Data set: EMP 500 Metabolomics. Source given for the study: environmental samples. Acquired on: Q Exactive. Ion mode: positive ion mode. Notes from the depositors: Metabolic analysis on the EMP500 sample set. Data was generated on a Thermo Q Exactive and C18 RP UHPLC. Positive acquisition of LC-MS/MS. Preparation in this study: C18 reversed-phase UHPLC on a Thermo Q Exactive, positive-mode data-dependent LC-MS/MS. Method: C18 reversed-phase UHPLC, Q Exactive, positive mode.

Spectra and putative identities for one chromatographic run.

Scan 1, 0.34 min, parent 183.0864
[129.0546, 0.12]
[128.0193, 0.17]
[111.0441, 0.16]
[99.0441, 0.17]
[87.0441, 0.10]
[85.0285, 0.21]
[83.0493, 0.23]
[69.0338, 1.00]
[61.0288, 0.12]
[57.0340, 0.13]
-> Formula C6H14O6, ion [M+H]+. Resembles Mannitol (OCC(O)C(O)C(O)C(O)CO) but not peak for peak; possibly an isomer. Isomers are not excluded. Compound class: Organic oxygen compounds > Organooxygen compounds.
Peaks: 57.0340 = C3H5O+ (C3H10O5 lost); 61.0288 = C2H5O2+ (C4H10O4 lost); 69.0338 = C4H5O+ (C2H10O5 lost); 83.0493 = C5H7O+ (CH8O5 lost); 85.0285 = C4H5O2+ (C2H10O4 lost); 87.0441 = C4H7O2+ (C2H8O4 lost); 99.0441 = C5H7O2+ (CH8O4 lost); 111.0441 = C6H7O2+ (H8O4 lost); 129.0546 = C6H9O3+ (3 H2O lost)

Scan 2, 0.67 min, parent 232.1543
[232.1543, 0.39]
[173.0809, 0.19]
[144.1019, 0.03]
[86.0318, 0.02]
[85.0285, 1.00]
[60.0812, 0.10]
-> Lipid CAR 4:0 (C11H22NO4, [M]+), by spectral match. (acylcarnitine).
Peaks: 60.0812 = C3H10N+ (C8H12O4 lost); 85.0285 = C4H5O2+ (C7H17NO2 lost); 144.1019 = C7H14NO2+ (C4H8O2 lost); 173.0809 = C8H13O4+ (C3H9N lost); 232.1543 = C11H22NO4+ precursor

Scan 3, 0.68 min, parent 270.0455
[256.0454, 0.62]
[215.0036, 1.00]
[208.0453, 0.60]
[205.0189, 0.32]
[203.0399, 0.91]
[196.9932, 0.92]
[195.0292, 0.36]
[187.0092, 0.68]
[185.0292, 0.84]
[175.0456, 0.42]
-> C8H11ClF2N3O3+ fits the precursor and fragments; [M+H]+ of C8H10ClF2N3O3. Structure not assigned.
Peaks: 185.0292 = C5H8ClF2N2O+ (C3H3NO2 lost); 187.0092 = C4H6ClF2N2O2+ (C4H5NO lost); 196.9932 = C5H4ClF2N2O2+ (C3H7NO lost); 203.0399 = C5H10ClF2N2O2+ (C3HNO lost); 205.0189 = C4H8ClF2N2O3+ (C4H3N lost); 208.0453 = C7H9ClF2N3+ (CH2O3 lost); 215.0036 = C5H6ClF2N2O3+ (C3H5N lost)

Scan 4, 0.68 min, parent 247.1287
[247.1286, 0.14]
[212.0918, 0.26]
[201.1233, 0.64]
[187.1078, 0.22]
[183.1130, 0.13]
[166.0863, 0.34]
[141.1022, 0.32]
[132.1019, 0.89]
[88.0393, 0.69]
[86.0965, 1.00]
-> Putatively aspartylleucine (C10H18N2O5, [M+H]+): CC(C)CC(NC(=O)C(N)CC(=O)O)C(=O)O A positional isomer or stereoisomer could give the same spectrum. Belongs to Organic acids and derivatives > Carboxylic acids and derivatives.
Peaks: 86.0965 = C5H12N+ (C5H7NO5 lost); 88.0393 = C3H6NO2+ (C7H13NO3 lost); 132.1019 = C6H14NO2+ (C4H5NO3 lost); 141.1022 = C7H13N2O+ (C3H6O4 lost); 166.0863 = C9H12NO2+ (CH7NO3 lost); 183.1130 = C9H15N2O2+ (CH2O2 + H2O lost); 187.1078 = C8H15N2O3+ (C2H4O2 lost); 201.1233 = C9H17N2O3+ (CH2O2 lost); 212.0918 = C10H14NO4+ (H2O + NH3 lost); 247.1286 = C10H19N2O5+ precursor

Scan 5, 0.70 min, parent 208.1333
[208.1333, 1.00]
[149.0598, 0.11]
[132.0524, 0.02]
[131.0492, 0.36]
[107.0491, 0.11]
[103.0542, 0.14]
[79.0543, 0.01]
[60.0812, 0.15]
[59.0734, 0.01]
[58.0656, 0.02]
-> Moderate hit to Phenylalanine betaine, c1cccc(CC(C(=O)[O-])[N+](C)(C)C)c1; C12H17NO2 as [M+H]+. The formula is firmer than the structure. Class: Carboxylic acids and derivatives.
Peaks: 60.0812 = C3H10N+ (C9H8O2 lost); 107.0491 = C7H7O+ (C5H11NO lost); 131.0492 = C9H7O+ (C3H11NO lost); 149.0598 = C9H9O2+ (C3H9N lost); 208.1333 = C12H18NO2+ precursor

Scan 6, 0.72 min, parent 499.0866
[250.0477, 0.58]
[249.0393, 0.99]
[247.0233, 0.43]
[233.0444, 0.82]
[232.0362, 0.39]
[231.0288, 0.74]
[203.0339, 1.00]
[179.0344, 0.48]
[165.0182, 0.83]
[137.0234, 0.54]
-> Ion formula C24H19O12+; adduct and structure open. Likely class: Tannins. Confidence 1.00.
Peaks: 137.0234 = C7H5O3+; 165.0182 = C8H5O4+; 179.0344 = C9H7O4+; 203.0339 = C11H7O4+; 231.0288 = C12H7O5+; 232.0362 = C12H8O5+•; 233.0444 = C12H9O5+; 247.0233 = C12H7O6+; 249.0393 = C12H9O6+; 250.0477 = C12H10O6+•

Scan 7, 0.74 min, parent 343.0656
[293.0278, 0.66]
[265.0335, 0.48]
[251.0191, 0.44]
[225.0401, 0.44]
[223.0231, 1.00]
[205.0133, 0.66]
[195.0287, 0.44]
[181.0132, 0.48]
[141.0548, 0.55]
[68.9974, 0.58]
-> Ion formula C14H15O10+; adduct and structure open. Confidence 0.97.
Peaks: 68.9974 = C3HO2+; 141.0548 = C7H9O3+; 181.0132 = C8H5O5+ (C6H10O5 lost); 195.0287 = C9H7O5+ (C5H8O5 lost); 223.0231 = C10H7O6+ (C4H8O4 lost); 225.0401 = C10H9O6+ (C4H6O4 lost); 251.0191 = C11H7O7+ (C3H8O3 lost); 265.0335 = C12H9O7+ (C2H6O3 lost); 293.0278 = C13H9O8+ (CH6O2 lost)

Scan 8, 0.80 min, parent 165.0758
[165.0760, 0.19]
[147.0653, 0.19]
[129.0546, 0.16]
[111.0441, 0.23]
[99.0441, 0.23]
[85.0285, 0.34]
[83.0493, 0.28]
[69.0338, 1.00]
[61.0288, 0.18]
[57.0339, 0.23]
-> Ion formula C6H13O5+; adduct and structure open. Likely class: Organooxygen compounds. Confidence 1.00.
Peaks: 57.0339 = C3H5O+ (C3H8O4 lost); 61.0288 = C2H5O2+ (C4H8O3 lost); 69.0338 = C4H5O+ (C2H8O4 lost); 83.0493 = C5H7O+ (CH6O4 lost); 85.0285 = C4H5O2+ (C2H8O3 lost); 99.0441 = C5H7O2+ (CH6O3 lost); 111.0441 = C6H7O2+ (3 H2O lost); 129.0546 = C6H9O3+ (2 H2O lost); 147.0653 = C6H11O4+ (H2O lost); 165.0760 = C6H13O5+ precursor
